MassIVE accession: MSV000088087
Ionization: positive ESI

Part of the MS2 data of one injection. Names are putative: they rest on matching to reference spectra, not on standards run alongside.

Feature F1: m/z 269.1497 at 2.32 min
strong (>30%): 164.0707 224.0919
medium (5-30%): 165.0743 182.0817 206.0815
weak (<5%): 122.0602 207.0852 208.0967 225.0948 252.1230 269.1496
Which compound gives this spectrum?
Likely formula C13H17NO4 ([M+NH4]+, ion C13H21N2O4+).
Assigned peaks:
- 164.0707: C9H10NO2+
- 182.0817: C9H12NO3+
- 206.0815: C11H12NO3+
- 224.0919: C11H14NO4+
- 269.1496: C13H21N2O4+ precursor

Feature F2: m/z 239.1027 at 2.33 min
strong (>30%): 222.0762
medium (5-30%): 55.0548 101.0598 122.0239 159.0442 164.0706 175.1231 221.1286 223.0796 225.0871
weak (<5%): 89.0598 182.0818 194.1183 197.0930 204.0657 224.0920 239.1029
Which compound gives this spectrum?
Composition C11H15N2O4+; not identified further.
Assigned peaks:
- 55.0548: C4H7+
- 101.0598: C5H9O2+
- 122.0239: C6H4NO2+
- 159.0442: C10H7O2+
- 164.0706: C9H10NO2+
- 222.0762: C11H12NO4+
- 225.0871: C10H13N2O4+
- 239.1029: C11H15N2O4+ precursor

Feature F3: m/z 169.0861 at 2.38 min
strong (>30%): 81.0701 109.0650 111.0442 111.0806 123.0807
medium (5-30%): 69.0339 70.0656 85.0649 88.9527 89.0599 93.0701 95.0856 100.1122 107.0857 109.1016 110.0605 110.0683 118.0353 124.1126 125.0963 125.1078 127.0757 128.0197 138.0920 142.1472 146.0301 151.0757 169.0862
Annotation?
Likely formula C9H12O3 ([M+H]+, ion C9H13O3+).
Assigned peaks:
- 69.0339: C4H5O+
- 81.0701: C6H9+
- 85.0649: C5H9O+
- 89.0599: C4H9O2+
- 93.0701: C7H9+
- 95.0856: C7H11+
- 107.0857: C8H11+
- 109.0650: C7H9O+
- 111.0442: C6H7O2+
- 111.0806: C7H11O+
- 123.0807: C8H11O+
- 125.0963: C8H13O+
- 127.0757: C7H11O2+
- 151.0757: C9H11O2+
- 169.0862: C9H13O3+ precursor
Chance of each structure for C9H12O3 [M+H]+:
- 3-methyl-2-(3-oxobutyl)-2H-furan-5-one, CC(=O)CCC1OC(=O)C=C1C (0.13)
- 3,5-dimethyl-5-(2-oxopropyl)furan-2-one, CC(=O)CC1(C)C=C(C)C(=O)O1 (0.05)
- CC(=O)CCC1=C(C)COC1=O (in silico) (0.04)
- something else (0.78)

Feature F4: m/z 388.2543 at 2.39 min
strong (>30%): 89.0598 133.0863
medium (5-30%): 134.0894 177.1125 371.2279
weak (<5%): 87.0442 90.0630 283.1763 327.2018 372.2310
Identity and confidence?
C16H34O9, seen as [M+NH4]+; assigned to Octaethylene glycol, OCCOCCOCCOCCOCCOCCOCCOCCO.
Assigned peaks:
- 89.0598: C4H9O2+ (*CCOCCO)
- 133.0863: C6H13O3+ (*CCOCCOCCO)
- 177.1125: C8H17O4+ (*CCOCCOCCOCCO)
- 371.2279: C16H35O9+
Chance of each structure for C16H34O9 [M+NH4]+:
- Octaethylene glycol, OCCOCCOCCOCCOCCOCCOCCOCCO (0.90)
- something else (0.10)

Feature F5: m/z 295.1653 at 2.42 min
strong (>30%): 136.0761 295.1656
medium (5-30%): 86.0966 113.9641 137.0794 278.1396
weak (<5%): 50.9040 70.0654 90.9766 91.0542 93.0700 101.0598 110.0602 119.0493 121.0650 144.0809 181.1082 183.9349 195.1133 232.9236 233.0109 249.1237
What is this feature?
[M+H]+ of C15H22N2O4: H-Tyr-Leu-OH, CC(C)CC(NC(=O)C(N)Cc1ccc(O)cc1)C(=O)O, or an isomer much like it.
Assigned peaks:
- 86.0966: C5H12N+
- 119.0493: C8H7O+
- 136.0761: C8H10NO+
- 278.1396: C15H20NO4+
- 295.1656: C15H23N2O4+ precursor
Chance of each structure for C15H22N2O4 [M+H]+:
- H-Tyr-Leu-OH, CC(C)CC(NC(=O)C(N)Cc1ccc(O)cc1)C(=O)O (0.19)
- H-Tyr-Ile-OH, CCC(C)C(NC(=O)C(N)Cc1ccc(O)cc1)C(=O)O (0.09)
- something else (0.72)

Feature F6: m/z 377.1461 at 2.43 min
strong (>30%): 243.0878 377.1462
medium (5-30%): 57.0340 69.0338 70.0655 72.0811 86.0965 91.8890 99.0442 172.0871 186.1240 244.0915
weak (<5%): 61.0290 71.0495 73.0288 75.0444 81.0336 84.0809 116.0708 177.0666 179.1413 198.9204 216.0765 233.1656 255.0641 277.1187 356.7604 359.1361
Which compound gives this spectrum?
C17H20N4O6, [M+H]+: Riboflavin or an isomer (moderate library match). Cc1cc2nc3c(O)nc(=O)nc-3n(CC(O)C(O)C(O)CO)c2cc1C. (Organoheterocyclic compounds > Pteridines and derivatives).
Assigned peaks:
- 57.0340: C3H5O+
- 61.0290: C2H5O2+
- 69.0338: C4H5O+
- 71.0495: C4H7O+
- 73.0288: C3H5O2+
- 75.0444: C3H7O2+
- 81.0336: C5H5O+
- 99.0442: C5H7O2+
- 172.0871: C10H10N3+
- 216.0765: C11H10N3O2+
- 243.0878: C12H11N4O2+
- 359.1361: C17H19N4O5+
- 377.1462: C17H21N4O6+ precursor

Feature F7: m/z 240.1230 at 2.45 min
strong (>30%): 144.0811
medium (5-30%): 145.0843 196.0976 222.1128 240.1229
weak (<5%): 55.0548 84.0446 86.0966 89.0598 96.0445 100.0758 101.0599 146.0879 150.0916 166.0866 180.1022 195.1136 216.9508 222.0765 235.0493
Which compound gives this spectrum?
Likely formula C12H17NO4 ([M+H]+, ion C12H18NO4+).
Assigned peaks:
- 144.0811: C10H10N+
- 180.1022: C10H14NO2+
- 196.0976: C10H14NO3+
- 222.1128: C12H16NO3+
- 240.1229: C12H18NO4+ precursor

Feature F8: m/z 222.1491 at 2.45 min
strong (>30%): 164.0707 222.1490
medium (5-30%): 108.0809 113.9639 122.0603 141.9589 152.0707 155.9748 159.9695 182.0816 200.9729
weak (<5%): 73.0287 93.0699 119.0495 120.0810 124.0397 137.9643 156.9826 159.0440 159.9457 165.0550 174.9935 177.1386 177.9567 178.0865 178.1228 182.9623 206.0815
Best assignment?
Composition C13H20NO2+; not identified further.
Assigned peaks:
- 73.0287: C3H5O2+
- 93.0699: C7H9+
- 108.0809: C7H10N+
- 119.0495: C8H7O+
- 120.0810: C8H10N+
- 122.0603: C7H8NO+
- 124.0397: C6H6NO2+
- 152.0707: C8H10NO2+
- 164.0707: C9H10NO2+
- 178.0865: C10H12NO2+
- 178.1228: C11H16NO+
- 222.1490: C13H20NO2+ precursor

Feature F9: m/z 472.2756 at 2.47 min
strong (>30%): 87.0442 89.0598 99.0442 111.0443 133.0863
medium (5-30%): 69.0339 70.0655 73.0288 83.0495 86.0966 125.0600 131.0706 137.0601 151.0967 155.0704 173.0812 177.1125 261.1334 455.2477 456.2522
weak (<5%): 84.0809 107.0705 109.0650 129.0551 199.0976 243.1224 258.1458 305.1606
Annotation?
Likely formula C20H38O11 ([M+NH4]+, ion C20H42NO11+).
Assigned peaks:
- 69.0339: C4H5O+
- 73.0288: C3H5O2+
- 83.0495: C5H7O+
- 87.0442: C4H7O2+
- 89.0598: C4H9O2+
- 99.0442: C5H7O2+
- 107.0705: C4H11O3+
- 109.0650: C7H9O+
- 111.0443: C6H7O2+
- 125.0600: C7H9O2+
- 131.0706: C6H11O3+
- 133.0863: C6H13O3+
- 137.0601: C8H9O2+
- 151.0967: C6H15O4+
- 155.0704: C8H11O3+
- 173.0812: C8H13O4+
- 177.1125: C8H17O4+
- 199.0976: C10H15O4+
- 243.1224: C12H19O5+
Chance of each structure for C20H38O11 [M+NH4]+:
- OCCOCCOCCOCCOC1COC2C(OCCOCCOCCO)COC12 (in silico) (0.12)
- OCCOCCOCCOCCOC=COC=COCCOCCOCCOCCO (in silico) (0.03)
- something else (0.85)

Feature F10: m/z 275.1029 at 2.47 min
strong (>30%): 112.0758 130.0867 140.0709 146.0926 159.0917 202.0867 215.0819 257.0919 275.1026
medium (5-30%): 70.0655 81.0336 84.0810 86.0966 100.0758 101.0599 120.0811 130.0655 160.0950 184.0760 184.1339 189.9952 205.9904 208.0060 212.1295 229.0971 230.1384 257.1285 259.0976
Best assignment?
Likely formula C14H14N2O4 ([M+H]+, ion C14H15N2O4+).
Assigned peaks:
- 70.0655: C4H8N+
- 81.0336: C5H5O+
- 84.0810: C5H10N+
- 100.0758: C5H10NO+
- 101.0599: C5H9O2+
- 112.0758: C6H10NO+
- 120.0811: C8H10N+
- 130.0655: C9H8N+
- 140.0709: C7H10NO2+
- 159.0917: C10H11N2+
- 184.0760: C12H10NO+
- 202.0867: C12H12NO2+
- 215.0819: C12H11N2O2+
- 229.0971: C13H13N2O2+
- 257.0919: C14H13N2O3+
- 275.1026: C14H15N2O4+ precursor

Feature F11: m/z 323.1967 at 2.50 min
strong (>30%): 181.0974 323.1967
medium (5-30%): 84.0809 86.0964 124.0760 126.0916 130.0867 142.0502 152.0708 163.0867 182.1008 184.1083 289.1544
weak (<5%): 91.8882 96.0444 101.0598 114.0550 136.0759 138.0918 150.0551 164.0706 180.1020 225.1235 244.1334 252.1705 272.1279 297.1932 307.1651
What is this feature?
Best ion formula, uncertain: C17H27N2O4+.
Assigned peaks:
- 84.0809: C5H10N+
- 86.0964: C5H12N+
- 96.0444: C5H6NO+
- 124.0760: C7H10NO+
- 126.0916: C7H12NO+
- 130.0867: C6H12NO2+
- 142.0502: C6H8NO3+
- 152.0708: C8H10NO2+
- 163.0867: C9H11N2O+
- 164.0706: C9H10NO2+
- 181.0974: C9H13N2O2+
- 289.1544: C16H21N2O3+
- 323.1967: C17H27N2O4+ precursor

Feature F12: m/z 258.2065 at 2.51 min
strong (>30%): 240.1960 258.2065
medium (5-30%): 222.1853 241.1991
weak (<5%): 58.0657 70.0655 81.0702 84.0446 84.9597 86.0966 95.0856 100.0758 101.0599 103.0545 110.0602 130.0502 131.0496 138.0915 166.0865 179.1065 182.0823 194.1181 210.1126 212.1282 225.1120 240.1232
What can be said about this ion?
Likely formula C14H27NO3 ([M+H]+, ion C14H28NO3+).
Assigned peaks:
- 70.0655: C4H8N+
- 95.0856: C7H11+
- 100.0758: C5H10NO+
- 110.0602: C6H8NO+
- 222.1853: C14H24NO+
- 240.1960: C14H26NO2+
- 258.2065: C14H28NO3+ precursor
Chance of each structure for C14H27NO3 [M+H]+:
- CC1NC(CCCCCCCC(=O)O)CCC1O (0.20)
- something else (0.80)
